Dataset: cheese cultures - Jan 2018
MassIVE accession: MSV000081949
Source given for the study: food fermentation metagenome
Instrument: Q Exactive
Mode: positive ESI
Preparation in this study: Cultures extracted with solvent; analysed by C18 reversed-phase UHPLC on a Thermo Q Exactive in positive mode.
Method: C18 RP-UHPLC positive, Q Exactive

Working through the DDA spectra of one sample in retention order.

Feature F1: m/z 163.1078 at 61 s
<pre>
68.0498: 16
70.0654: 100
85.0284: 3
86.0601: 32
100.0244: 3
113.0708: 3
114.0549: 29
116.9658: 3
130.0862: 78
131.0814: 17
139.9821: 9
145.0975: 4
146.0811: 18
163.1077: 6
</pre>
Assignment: Composition C6H15N2O3+; not identified further. Likely class: Carboxylic acids and derivatives. May be an in-source fragment.
Peak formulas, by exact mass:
  m/z 163.1077 precursor
  m/z 146.0811 C6H12NO3+ (loss of NH3)
  m/z 145.0975 C6H13N2O2+ (loss of H2O)
  m/z 131.0814 C5H11N2O2+ (loss of CH4O)
  m/z 114.0549 C5H8NO2+ (loss of CH7NO)
  m/z 86.0601 C4H8NO+ (loss of C2H7NO2)
  m/z 70.0654 C4H8N+ (loss of C2H7NO3)
  m/z 68.0498 C4H6N+ (loss of C2H9NO3)

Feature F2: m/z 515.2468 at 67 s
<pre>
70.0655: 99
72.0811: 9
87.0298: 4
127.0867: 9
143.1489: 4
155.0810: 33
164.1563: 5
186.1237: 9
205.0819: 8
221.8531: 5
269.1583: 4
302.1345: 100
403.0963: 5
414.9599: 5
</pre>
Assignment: Likely formula C21H34N6O9 ([M+H]+, ion C21H35N6O9+). Likely class: Carboxylic acids and derivatives.
Ranked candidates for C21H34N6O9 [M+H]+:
  CC(C)C(NC(=O)C(N)CC(N)=O)C(=O)N1CCCC1C(=O)NCC(=O)NC(CCC(=O)O)C(=O)O (in silico) (0.21)
  none of these (0.79)
Peak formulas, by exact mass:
  m/z 302.1345 C12H20N3O6+
  m/z 205.0819 C7H13N2O5+
  m/z 186.1237 C8H16N3O2+
  m/z 155.0810 C7H11N2O2+
  m/z 127.0867 C6H11N2O+
  m/z 72.0811 C4H10N+
  m/z 70.0655 C4H8N+

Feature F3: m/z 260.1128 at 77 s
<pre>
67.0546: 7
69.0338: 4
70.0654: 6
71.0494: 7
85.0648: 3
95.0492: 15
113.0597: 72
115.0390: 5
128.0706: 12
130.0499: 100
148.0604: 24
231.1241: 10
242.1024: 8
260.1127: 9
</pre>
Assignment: Composition C11H18NO6+; not identified further.
Peak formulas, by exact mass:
  m/z 260.1127 precursor
  m/z 242.1024 C11H16NO5+ (loss of H2O)
  m/z 148.0604 C5H10NO4+
  m/z 130.0499 C5H8NO3+
  m/z 128.0706 C6H10NO2+
  m/z 115.0390 C5H7O3+
  m/z 113.0597 C6H9O2+
  m/z 95.0492 C6H7O+
  m/z 71.0494 C4H7O+
  m/z 70.0654 C4H8N+
  m/z 69.0338 C4H5O+
  m/z 67.0546 C5H7+

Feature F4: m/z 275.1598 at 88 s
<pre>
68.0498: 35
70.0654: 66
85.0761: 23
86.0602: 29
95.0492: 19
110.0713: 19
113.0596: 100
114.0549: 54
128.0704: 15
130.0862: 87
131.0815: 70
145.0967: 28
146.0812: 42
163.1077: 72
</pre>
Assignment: Likely formula C12H22N2O5 ([M+H]+, ion C12H23N2O5+). Likely class: Carboxylic acids and derivatives.
Ranked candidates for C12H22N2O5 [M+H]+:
  COC(=O)C(N)CCCN(O)C(=O)C=C(C)CCO (in silico) (0.19)
  none of these (0.81)
Peak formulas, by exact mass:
  m/z 163.1077 C6H15N2O3+
  m/z 146.0812 C6H12NO3+
  m/z 145.0967 C6H13N2O2+
  m/z 131.0815 C5H11N2O2+
  m/z 130.0862 C6H12NO2+
  m/z 128.0704 C6H10NO2+
  m/z 114.0549 C5H8NO2+
  m/z 113.0596 C6H9O2+
  m/z 95.0492 C6H7O+
  m/z 86.0602 C4H8NO+
  m/z 85.0761 C4H9N2+
  m/z 70.0654 C4H8N+
  m/z 68.0498 C4H6N+

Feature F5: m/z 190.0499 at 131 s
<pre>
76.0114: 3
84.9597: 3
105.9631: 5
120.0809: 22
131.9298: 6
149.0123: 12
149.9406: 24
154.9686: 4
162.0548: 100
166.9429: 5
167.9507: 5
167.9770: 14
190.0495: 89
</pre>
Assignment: Likely formula C10H7NO3 ([M+H]+, ion C10H8NO3+).
Ranked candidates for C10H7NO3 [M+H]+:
  Kynurenic acid, O=C(O)c1cc(=O)c2ccccc2[nH]1 (0.39)
  (8-hydroxyquinolin-2-yl) formate, O=COc1ccc2cccc(O)c2n1 (0.08)
  4-acetyl-1,3-benzoxazole-2-carbaldehyde, CC(=O)c1cccc2oc(C=O)nc12 (0.07)
  none of these (0.46)
Peak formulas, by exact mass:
  m/z 190.0495 precursor
  m/z 162.0548 C9H8NO2+ (loss of CO)

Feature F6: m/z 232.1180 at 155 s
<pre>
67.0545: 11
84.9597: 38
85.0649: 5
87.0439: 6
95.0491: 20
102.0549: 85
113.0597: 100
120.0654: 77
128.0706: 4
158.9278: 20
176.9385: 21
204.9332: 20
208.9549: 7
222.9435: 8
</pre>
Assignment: Likely formula C10H17NO5 ([M+H]+, ion C10H18NO5+).
Ranked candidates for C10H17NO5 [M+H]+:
  CC(=CC(=O)N(O)CCCC(=O)O)CCO (in silico) (0.21)
  none of these (0.79)
Peak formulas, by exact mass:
  m/z 128.0706 C6H10NO2+
  m/z 120.0654 C4H10NO3+
  m/z 113.0597 C6H9O2+
  m/z 102.0549 C4H8NO2+
  m/z 95.0491 C6H7O+
  m/z 87.0439 C4H7O2+
  m/z 85.0649 C5H9O+
  m/z 67.0545 C5H7+

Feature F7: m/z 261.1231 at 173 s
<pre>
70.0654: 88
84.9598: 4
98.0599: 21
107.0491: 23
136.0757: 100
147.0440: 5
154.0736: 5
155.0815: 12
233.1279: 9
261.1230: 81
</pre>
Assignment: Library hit: cyclo(tyrosyl-prolyl); C14H16N2O3; [M+H]+; O=C1C(Cc2ccc(O)cc2)N=C(O)C2CCCN12. Belongs to Organic acids and derivatives / Carboxylic acids and derivatives.
Peak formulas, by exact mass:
  m/z 261.1230 precursor
  m/z 233.1279 C13H17N2O2+ (loss of CO)
  m/z 155.0815 C7H11N2O2+ (piece *C1N=C(O)C2CCCN2C1=O)
  m/z 147.0440 C9H7O2+
  m/z 136.0757 C8H10NO+ tyrosine immonium
  m/z 107.0491 C7H7O+ hydroxybenzyl
  m/z 98.0599 C5H8NO+
  m/z 70.0654 C4H8N+ pyrrolinium (proline/pyrrolidine immonium)

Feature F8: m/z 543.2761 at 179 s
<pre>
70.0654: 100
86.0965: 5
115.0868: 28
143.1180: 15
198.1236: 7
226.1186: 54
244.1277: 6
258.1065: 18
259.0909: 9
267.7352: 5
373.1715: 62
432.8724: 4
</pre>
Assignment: Likely formula C23H38N6O9 ([M+H]+, ion C23H39N6O9+).
Ranked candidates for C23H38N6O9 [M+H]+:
  CCC(C)C(NC(=O)CN)C(=O)N1CCCC1C(=O)NC(CCC(N)=O)C(=O)NC(CCC(=O)O)C(=O)O (in silico) (0.10)
  CC(C)CC(NC(=O)CN)C(=O)N1CCCC1C(=O)NC(CCC(N)=O)C(=O)NC(CCC(=O)O)C(=O)O (in silico) (0.07)
  none of these (0.83)
Peak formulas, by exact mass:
  m/z 373.1715 C15H25N4O7+
  m/z 226.1186 C10H16N3O3+
  m/z 198.1236 C9H16N3O2+
  m/z 143.1180 C7H15N2O+
  m/z 115.0868 C5H11N2O+
  m/z 86.0965 C5H12N+
  m/z 70.0654 C4H8N+

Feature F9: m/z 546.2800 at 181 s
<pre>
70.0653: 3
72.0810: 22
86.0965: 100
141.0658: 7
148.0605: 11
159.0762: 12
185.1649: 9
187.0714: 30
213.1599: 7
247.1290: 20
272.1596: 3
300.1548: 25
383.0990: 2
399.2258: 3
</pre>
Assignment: Likely formula C23H39N5O10 ([M+H]+, ion C23H40N5O10+). Likely class: Carboxylic acids and derivatives.
Ranked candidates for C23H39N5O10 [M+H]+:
  CCC(C)C(NC(=O)C(CCC(=O)O)NC(=O)CN)C(=O)NC(C(=O)NC(CCC(=O)O)C(=O)O)C(C)C (in silico) (0.13)
  none of these (0.87)
Peak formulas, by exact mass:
  m/z 300.1548 C13H22N3O5+
  m/z 247.1290 C10H19N2O5+
  m/z 213.1599 C11H21N2O2+
  m/z 187.0714 C7H11N2O4+
  m/z 185.1649 C10H21N2O+
  m/z 159.0762 C6H11N2O3+
  m/z 148.0605 C5H10NO4+
  m/z 141.0658 C6H9N2O2+
  m/z 86.0965 C5H12N+
  m/z 72.0810 C4H10N+

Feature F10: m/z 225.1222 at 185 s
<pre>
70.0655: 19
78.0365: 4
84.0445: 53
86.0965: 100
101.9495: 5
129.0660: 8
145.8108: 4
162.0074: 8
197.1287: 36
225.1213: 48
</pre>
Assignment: Composition C11H17N2O3+; not identified further. Likely class: Carboxylic acids and derivatives.
Ranked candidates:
  Pyroglutamylleucine, CC(C)CC(NC(=O)C1CCC(=O)N1)C(=O)O as [M+H-H2O]+ (0.14)
  CC(C)CC1NC(=O)C(CCC(=O)O)NC1=O as [M+H-H2O]+ (0.13)
  CC(C)CC1NC(=O)C2CC(=O)CN2C1=O as [M+H]+ (in silico) (0.03)
  none of these (0.70)
Peak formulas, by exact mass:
  m/z 225.1213 precursor
  m/z 197.1287 C10H17N2O2+ (loss of CO)
  m/z 129.0660 C5H9N2O2+ (loss of C6H8O)
  m/z 86.0965 C5H12N+
  m/z 84.0445 C4H6NO+
  m/z 70.0655 C4H8N+

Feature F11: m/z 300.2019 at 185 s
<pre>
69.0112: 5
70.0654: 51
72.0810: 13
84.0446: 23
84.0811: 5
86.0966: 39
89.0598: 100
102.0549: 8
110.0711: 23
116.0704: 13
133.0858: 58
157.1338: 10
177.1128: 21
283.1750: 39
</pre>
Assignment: Composition C12H30NO7+; not identified further. Likely class: Organooxygen compounds.
Peak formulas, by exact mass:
  m/z 283.1750 C12H27O7+ (loss of NH3)
  m/z 133.0858 C6H13O3+
  m/z 89.0598 C4H9O2+

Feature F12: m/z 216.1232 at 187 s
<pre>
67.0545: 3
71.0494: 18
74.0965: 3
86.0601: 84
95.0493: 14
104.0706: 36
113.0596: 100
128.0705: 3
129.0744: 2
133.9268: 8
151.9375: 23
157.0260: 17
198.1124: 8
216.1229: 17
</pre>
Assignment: Likely formula C10H17NO4 ([M+H]+, ion C10H18NO4+). Likely class: Carboxylic acids and derivatives.
Ranked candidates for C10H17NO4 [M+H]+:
  Fuscoatramide, CC(=CC(=O)NCCCC(=O)O)CCO (0.22)
  CC(=O)CCCC(=O)NCCCC(=O)O (in silico) (0.05)
  none of these (0.73)
Peak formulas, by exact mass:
  m/z 216.1229 precursor
  m/z 198.1124 C10H16NO3+ (loss of H2O)
  m/z 113.0596 C6H9O2+
  m/z 104.0706 C4H10NO2+
  m/z 95.0493 C6H7O+
  m/z 86.0601 C4H8NO+
  m/z 71.0494 C4H7O+

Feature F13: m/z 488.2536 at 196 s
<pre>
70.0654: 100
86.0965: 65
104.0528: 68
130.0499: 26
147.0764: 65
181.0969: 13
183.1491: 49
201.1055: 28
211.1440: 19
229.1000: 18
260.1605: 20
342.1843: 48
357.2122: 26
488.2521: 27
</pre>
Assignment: Likely formula C21H37N5O6S ([M+H]+, ion C21H38N5O6S+). Likely class: Polypeptides.
Ranked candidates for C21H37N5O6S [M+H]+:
  CCC(C)C(NC(=O)C1CCCN1C(=O)C(N)CCSC)C(=O)NC(CCC(N)=O)C(=O)O (in silico) (0.09)
  CSCCC(N)C(=O)N1CCCC1C(=O)NC(CC(C)C)C(=O)NC(CCC(N)=O)C(=O)O (in silico) (0.03)
  none of these (0.88)
Peak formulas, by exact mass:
  m/z 488.2521 precursor
  m/z 342.1843 C16H28N3O3S+
  m/z 260.1605 C11H22N3O4+
  m/z 229.1000 C10H17N2O2S+
  m/z 211.1440 C11H19N2O2+
  m/z 201.1055 C9H17N2OS+
  m/z 183.1491 C10H19N2O+
  m/z 181.0969 C9H13N2O2+
  m/z 147.0764 C5H11N2O3+
  m/z 130.0499 C5H8NO3+
  m/z 104.0528 C4H10NS+
  m/z 86.0965 C5H12N+
  m/z 70.0654 C4H8N+

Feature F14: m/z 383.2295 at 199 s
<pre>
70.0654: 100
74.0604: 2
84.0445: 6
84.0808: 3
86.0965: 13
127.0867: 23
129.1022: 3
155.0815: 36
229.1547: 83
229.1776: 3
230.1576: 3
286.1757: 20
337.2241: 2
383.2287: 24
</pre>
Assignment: Likely formula C18H30N4O5 ([M+H]+, ion C18H31N4O5+). Likely class: Polypeptides.
Ranked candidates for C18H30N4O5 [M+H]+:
  CCC(C)C(NC(=O)C1CCCN1C(=O)CNC(=O)C1CCCN1)C(=O)O (in silico) (0.13)
  CC(C)CC(NC(=O)C1CCCN1C(=O)CNC(=O)C1CCCN1)C(=O)O (in silico) (0.05)
  none of these (0.82)
Peak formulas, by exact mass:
  m/z 383.2287 precursor
  m/z 286.1757 C13H24N3O4+ (loss of C5H7NO)
  m/z 229.1547 C11H21N2O3+
  m/z 155.0815 C7H11N2O2+
  m/z 127.0867 C6H11N2O+
  m/z 86.0965 C5H12N+
  m/z 84.0445 C4H6NO+
  m/z 70.0654 C4H8N+

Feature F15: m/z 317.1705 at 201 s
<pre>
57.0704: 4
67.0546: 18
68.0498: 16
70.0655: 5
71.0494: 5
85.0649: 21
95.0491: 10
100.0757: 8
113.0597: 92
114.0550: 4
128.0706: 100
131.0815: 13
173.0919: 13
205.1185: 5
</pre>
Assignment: Likely formula C14H24N2O6 ([M+H]+, ion C14H25N2O6+). Likely class: Carboxylic acids and derivatives.
Ranked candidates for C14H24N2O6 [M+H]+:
  COC(=O)C(CCCN(O)C(=O)C=C(C)CCO)NC(C)=O (in silico) (0.17)
  CON(CCCC(NC(C)=O)C(=O)O)C(=O)C=C(C)CCO (in silico) (0.03)
  none of these (0.80)
Peak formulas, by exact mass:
  m/z 205.1185 C8H17N2O4+
  m/z 173.0919 C7H13N2O3+
  m/z 131.0815 C5H11N2O2+
  m/z 128.0706 C6H10NO2+
  m/z 113.0597 C6H9O2+
  m/z 100.0757 C5H10NO+
  m/z 95.0491 C6H7O+
  m/z 85.0649 C5H9O+
  m/z 71.0494 C4H7O+
  m/z 70.0655 C4H8N+
  m/z 68.0498 C4H6N+
  m/z 67.0546 C5H7+
  m/z 57.0704 C4H9+

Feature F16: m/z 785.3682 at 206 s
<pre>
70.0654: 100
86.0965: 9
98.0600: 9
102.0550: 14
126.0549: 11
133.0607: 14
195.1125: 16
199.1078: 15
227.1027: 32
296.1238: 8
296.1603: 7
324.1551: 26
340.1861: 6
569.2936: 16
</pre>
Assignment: Likely formula C33H52N8O14 ([M+H]+, ion C33H53N8O14+). Likely class: Polypeptides.
Ranked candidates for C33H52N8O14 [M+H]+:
  CC(C)CC(NC(=O)C(CCC(=O)O)NC(=O)C1CCCN1C(=O)C1CCCN1C(=O)C(CO)NC(=O)C(N)CCC(=O)O)C(=O)NC(CC(N)=O)C(=O)O (in silico) (0.10)
  CCC(C)C(NC(=O)C(CCC(=O)O)NC(=O)C1CCCN1C(=O)C1CCCN1C(=O)C(CO)NC(=O)C(N)CCC(=O)O)C(=O)NC(CC(N)=O)C(=O)O (in silico) (0.04)
  none of these (0.86)
Peak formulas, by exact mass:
  m/z 340.1861 C16H26N3O5+
  m/z 324.1551 C15H22N3O5+
  m/z 296.1603 C14H22N3O4+
  m/z 296.1238 C13H18N3O5+
  m/z 227.1027 C10H15N2O4+
  m/z 199.1078 C9H15N2O3+
  m/z 195.1125 C10H15N2O2+
  m/z 133.0607 C4H9N2O3+
  m/z 126.0549 C6H8NO2+
  m/z 102.0550 C4H8NO2+
  m/z 98.0600 C5H8NO+
  m/z 86.0965 C5H12N+
  m/z 70.0654 C4H8N+

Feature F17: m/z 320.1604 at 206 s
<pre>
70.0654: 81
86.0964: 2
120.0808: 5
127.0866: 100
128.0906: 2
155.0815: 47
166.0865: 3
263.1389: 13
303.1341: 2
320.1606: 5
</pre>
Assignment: Composition C16H22N3O4+; not identified further.
Peak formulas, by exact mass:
  m/z 320.1606 precursor
  m/z 263.1389 C14H19N2O3+ (loss of C2H3NO)
  m/z 155.0815 C7H11N2O2+
  m/z 127.0866 C6H11N2O+
  m/z 120.0808 C8H10N+
  m/z 70.0654 C4H8N+

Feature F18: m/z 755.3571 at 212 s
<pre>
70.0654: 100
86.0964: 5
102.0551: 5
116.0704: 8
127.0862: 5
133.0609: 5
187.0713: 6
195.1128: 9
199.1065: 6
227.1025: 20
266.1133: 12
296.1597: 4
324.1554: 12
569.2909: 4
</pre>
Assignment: Likely formula C32H50N8O13 ([M+H]+, ion C32H51N8O13+). Likely class: Polypeptides.
Peak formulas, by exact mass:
  m/z 296.1597 C14H22N3O4+
  m/z 266.1133 C12H16N3O4+
  m/z 227.1025 C10H15N2O4+
  m/z 195.1128 C10H15N2O2+
  m/z 187.0713 C7H11N2O4+
  m/z 133.0609 C4H9N2O3+
  m/z 127.0862 C6H11N2O+
  m/z 116.0704 C5H10NO2+
  m/z 102.0551 C4H8NO2+
  m/z 86.0964 C5H12N+
  m/z 70.0654 C4H8N+

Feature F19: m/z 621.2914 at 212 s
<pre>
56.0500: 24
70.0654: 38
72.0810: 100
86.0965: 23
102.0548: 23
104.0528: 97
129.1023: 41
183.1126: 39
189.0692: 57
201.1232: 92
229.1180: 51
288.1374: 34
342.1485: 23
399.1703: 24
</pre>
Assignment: Likely formula C25H44N6O10S ([M+H]+, ion C25H45N6O10S+). Likely class: Carboxylic acids and derivatives.
Peak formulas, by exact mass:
  m/z 399.1703 C17H27N4O5S+
  m/z 342.1485 C15H24N3O4S+
  m/z 229.1180 C10H17N2O4+
  m/z 201.1232 C9H17N2O3+
  m/z 183.1126 C9H15N2O2+
  m/z 129.1023 C6H13N2O+
  m/z 104.0528 C4H10NS+
  m/z 102.0548 C4H8NO2+
  m/z 86.0965 C5H12N+
  m/z 72.0810 C4H10N+
  m/z 70.0654 C4H8N+
  m/z 56.0500 C3H6N+

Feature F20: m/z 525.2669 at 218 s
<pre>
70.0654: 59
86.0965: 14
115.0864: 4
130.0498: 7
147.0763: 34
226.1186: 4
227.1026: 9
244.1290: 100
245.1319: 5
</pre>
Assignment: Composition C23H37N6O8+; not identified further. Likely class: Polypeptides.
Peak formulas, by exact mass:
  m/z 244.1290 C10H18N3O4+
  m/z 227.1026 C10H15N2O4+
  m/z 147.0763 C5H11N2O3+
  m/z 130.0498 C5H8NO3+
  m/z 86.0965 C5H12N+
  m/z 70.0654 C4H8N+

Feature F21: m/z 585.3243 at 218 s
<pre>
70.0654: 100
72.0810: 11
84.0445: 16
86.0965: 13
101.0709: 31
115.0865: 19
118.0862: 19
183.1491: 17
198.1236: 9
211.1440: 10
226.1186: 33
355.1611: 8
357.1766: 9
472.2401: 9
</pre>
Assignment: Likely formula C26H44N6O9 ([M+H]+, ion C26H45N6O9+).
Peak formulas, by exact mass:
  m/z 472.2401 C20H34N5O8+
  m/z 357.1766 C15H25N4O6+
  m/z 355.1611 C15H23N4O6+
  m/z 226.1186 C10H16N3O3+
  m/z 211.1440 C11H19N2O2+
  m/z 198.1236 C9H16N3O2+
  m/z 183.1491 C10H19N2O+
  m/z 118.0862 C5H12NO2+
  m/z 115.0865 C5H11N2O+
  m/z 101.0709 C4H9N2O+
  m/z 86.0965 C5H12N+
  m/z 84.0445 C4H6NO+
  m/z 72.0810 C4H10N+
  m/z 70.0654 C4H8N+

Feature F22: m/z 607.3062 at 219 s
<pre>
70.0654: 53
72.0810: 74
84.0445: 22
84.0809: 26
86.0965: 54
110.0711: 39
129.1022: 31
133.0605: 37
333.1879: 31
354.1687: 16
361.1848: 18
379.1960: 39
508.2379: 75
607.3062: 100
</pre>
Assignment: Likely formula C26H44N6O9 ([M+Na]+, ion C26H44N6NaO9+). Another ion of the same compound would help confirm this.
Peak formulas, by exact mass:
  m/z 607.3062 precursor
  m/z 508.2379 C21H35N5NaO8+ (loss of C5H9NO)
  m/z 354.1687 C19H25NNaO4+
  m/z 133.0605 C4H9N2O3+
  m/z 129.1022 C6H13N2O+
  m/z 110.0711 C5H8N3+
  m/z 86.0965 C5H12N+
  m/z 84.0809 C5H10N+
  m/z 84.0445 C4H6NO+
  m/z 72.0810 C4H10N+
  m/z 70.0654 C4H8N+

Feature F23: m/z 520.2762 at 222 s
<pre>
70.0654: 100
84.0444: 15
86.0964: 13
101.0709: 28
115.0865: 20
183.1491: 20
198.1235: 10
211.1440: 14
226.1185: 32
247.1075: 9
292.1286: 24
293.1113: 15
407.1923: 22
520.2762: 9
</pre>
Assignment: Likely formula C25H37N5O7 ([M+H]+, ion C25H38N5O7+).
Peak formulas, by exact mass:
  m/z 520.2762 precursor
  m/z 407.1923 C19H27N4O6+
  m/z 293.1113 C12H15N5O4+•
  m/z 292.1286 C14H18N3O4+
  m/z 247.1075 C13H15N2O3+
  m/z 226.1185 C10H16N3O3+
  m/z 211.1440 C11H19N2O2+
  m/z 198.1235 C9H16N3O2+
  m/z 183.1491 C10H19N2O+
  m/z 115.0865 C5H11N2O+
  m/z 101.0709 C4H9N2O+
  m/z 86.0964 C5H12N+
  m/z 84.0444 C4H6NO+
  m/z 70.0654 C4H8N+

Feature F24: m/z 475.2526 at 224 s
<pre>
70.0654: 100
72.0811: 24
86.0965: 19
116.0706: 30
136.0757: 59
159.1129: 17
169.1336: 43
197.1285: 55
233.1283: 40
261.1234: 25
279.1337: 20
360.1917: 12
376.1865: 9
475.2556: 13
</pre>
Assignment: Likely formula C24H34N4O6 ([M+H]+, ion C24H35N4O6+). Likely class: Polypeptides.
Ranked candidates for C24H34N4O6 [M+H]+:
  CC(C)C(N)C(=O)N1CCCC1C(=O)NC(Cc1ccc(O)cc1)C(=O)N1CCCC1C(=O)O (in silico) (0.22)
  none of these (0.78)
Peak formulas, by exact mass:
  m/z 475.2556 precursor
  m/z 376.1865 C19H26N3O5+ (loss of C5H9NO)
  m/z 360.1917 C19H26N3O4+
  m/z 279.1337 C14H19N2O4+
  m/z 261.1234 C14H17N2O3+
  m/z 233.1283 C13H17N2O2+
  m/z 197.1285 C10H17N2O2+
  m/z 169.1336 C9H17N2O+
  m/z 159.1129 C7H15N2O2+
  m/z 136.0757 C8H10NO+
  m/z 116.0706 C5H10NO2+
  m/z 86.0965 C5H12N+
  m/z 72.0811 C4H10N+
  m/z 70.0654 C4H8N+

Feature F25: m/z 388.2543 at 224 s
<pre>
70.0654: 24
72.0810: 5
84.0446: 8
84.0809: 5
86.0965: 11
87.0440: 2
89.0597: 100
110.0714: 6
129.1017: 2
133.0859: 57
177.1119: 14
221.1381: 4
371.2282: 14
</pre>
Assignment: Composition C16H38NO9+; not identified further. Likely class: Organooxygen compounds.
Peak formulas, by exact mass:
  m/z 371.2282 C16H35O9+ (loss of NH3)
  m/z 177.1119 C8H17O4+
  m/z 133.0859 C6H13O3+
  m/z 89.0597 C4H9O2+

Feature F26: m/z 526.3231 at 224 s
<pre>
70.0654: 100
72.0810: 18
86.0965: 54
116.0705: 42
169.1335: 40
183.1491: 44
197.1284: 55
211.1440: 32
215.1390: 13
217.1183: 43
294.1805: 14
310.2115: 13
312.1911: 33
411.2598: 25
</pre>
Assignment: Likely formula C25H43N5O7 ([M+H]+, ion C25H44N5O7+). Likely class: Polypeptides.
Peak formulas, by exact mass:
  m/z 411.2598 C20H35N4O5+
  m/z 312.1911 C15H26N3O4+
  m/z 310.2115 C16H28N3O3+
  m/z 294.1805 C15H24N3O3+
  m/z 217.1183 C9H17N2O4+
  m/z 215.1390 C10H19N2O3+
  m/z 211.1440 C11H19N2O2+
  m/z 197.1284 C10H17N2O2+
  m/z 183.1491 C10H19N2O+
  m/z 169.1335 C9H17N2O+
  m/z 116.0705 C5H10NO2+
  m/z 86.0965 C5H12N+
  m/z 72.0810 C4H10N+
  m/z 70.0654 C4H8N+

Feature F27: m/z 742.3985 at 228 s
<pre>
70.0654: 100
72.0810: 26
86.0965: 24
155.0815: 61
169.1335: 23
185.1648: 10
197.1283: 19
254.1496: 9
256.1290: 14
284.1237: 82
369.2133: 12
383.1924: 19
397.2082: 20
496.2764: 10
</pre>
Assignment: Likely formula C33H55N7O12 ([M+H]+, ion C33H56N7O12+).
Ranked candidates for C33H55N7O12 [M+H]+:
  CCC(C)C(NC(=O)C(CCC(=O)O)NC(=O)CNC(=O)C1CCCN1C(=O)C(N)C(C)C)C(=O)NC(C(=O)NC(CCC(=O)O)C(=O)O)C(C)C (0.43)
  CC(C)CC(NC(=O)C(CCC(=O)O)NC(=O)CNC(=O)C1CCCN1C(=O)C(N)C(C)C)C(=O)NC(C(=O)NC(CCC(=O)O)C(=O)O)C(C)C (in silico) (0.03)
  none of these (0.54)
Peak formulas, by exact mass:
  m/z 284.1237 C12H18N3O5+
  m/z 256.1290 C11H18N3O4+
  m/z 254.1496 C12H20N3O3+
  m/z 197.1283 C10H17N2O2+
  m/z 185.1648 C10H21N2O+
  m/z 169.1335 C9H17N2O+
  m/z 155.0815 C7H11N2O2+
  m/z 86.0965 C5H12N+
  m/z 72.0810 C4H10N+
  m/z 70.0654 C4H8N+

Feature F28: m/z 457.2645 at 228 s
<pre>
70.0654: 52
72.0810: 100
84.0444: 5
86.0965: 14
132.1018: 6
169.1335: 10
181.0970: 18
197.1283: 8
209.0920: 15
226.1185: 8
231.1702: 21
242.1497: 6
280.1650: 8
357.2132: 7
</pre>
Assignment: Likely formula C21H36N4O7 ([M+H]+, ion C21H37N4O7+). Likely class: Polypeptides.
Ranked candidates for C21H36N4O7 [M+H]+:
  CC(C)CC(NC(=O)C(NC(=O)C1CCCN1C(=O)C(N)CCC(=O)O)C(C)C)C(=O)O (in silico) (0.13)
  CCC(C)C(NC(=O)C(NC(=O)C1CCCN1C(=O)C(N)CCC(=O)O)C(C)C)C(=O)O (in silico) (0.06)
  none of these (0.81)
Peak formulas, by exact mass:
  m/z 357.2132 C16H29N4O5+
  m/z 280.1650 C14H22N3O3+
  m/z 242.1497 C11H20N3O3+
  m/z 231.1702 C11H23N2O3+
  m/z 226.1185 C10H16N3O3+
  m/z 209.0920 C10H13N2O3+
  m/z 197.1283 C10H17N2O2+
  m/z 181.0970 C9H13N2O2+
  m/z 169.1335 C9H17N2O+
  m/z 132.1018 C6H14NO2+
  m/z 86.0965 C5H12N+
  m/z 84.0444 C4H6NO+
  m/z 72.0810 C4H10N+
  m/z 70.0654 C4H8N+

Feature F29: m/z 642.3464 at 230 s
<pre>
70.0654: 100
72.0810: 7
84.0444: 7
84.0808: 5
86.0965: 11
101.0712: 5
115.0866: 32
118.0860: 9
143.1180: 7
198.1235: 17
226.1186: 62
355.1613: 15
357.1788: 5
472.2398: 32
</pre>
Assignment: Likely formula C28H47N7O10 ([M+H]+, ion C28H48N7O10+).
Peak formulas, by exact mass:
  m/z 472.2398 C20H34N5O8+
  m/z 226.1186 C10H16N3O3+
  m/z 198.1235 C9H16N3O2+
  m/z 143.1180 C7H15N2O+
  m/z 118.0860 C5H12NO2+
  m/z 115.0866 C5H11N2O+
  m/z 101.0712 C4H9N2O+
  m/z 86.0965 C5H12N+
  m/z 84.0808 C5H10N+
  m/z 84.0444 C4H6NO+
  m/z 72.0810 C4H10N+
  m/z 70.0654 C4H8N+

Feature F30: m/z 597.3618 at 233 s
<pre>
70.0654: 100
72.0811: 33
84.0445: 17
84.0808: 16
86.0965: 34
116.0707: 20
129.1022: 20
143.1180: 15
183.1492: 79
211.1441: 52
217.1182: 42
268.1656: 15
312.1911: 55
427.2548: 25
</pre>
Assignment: Likely formula C28H48N6O8 ([M+H]+, ion C28H49N6O8+). Likely class: Polypeptides.
Peak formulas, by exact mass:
  m/z 427.2548 C20H35N4O6+
  m/z 312.1911 C15H26N3O4+
  m/z 268.1656 C13H22N3O3+
  m/z 217.1182 C9H17N2O4+
  m/z 211.1441 C11H19N2O2+
  m/z 183.1492 C10H19N2O+
  m/z 143.1180 C7H15N2O+
  m/z 129.1022 C6H13N2O+
  m/z 116.0707 C5H10NO2+
  m/z 86.0965 C5H12N+
  m/z 84.0808 C5H10N+
  m/z 84.0445 C4H6NO+
  m/z 72.0811 C4H10N+
  m/z 70.0654 C4H8N+
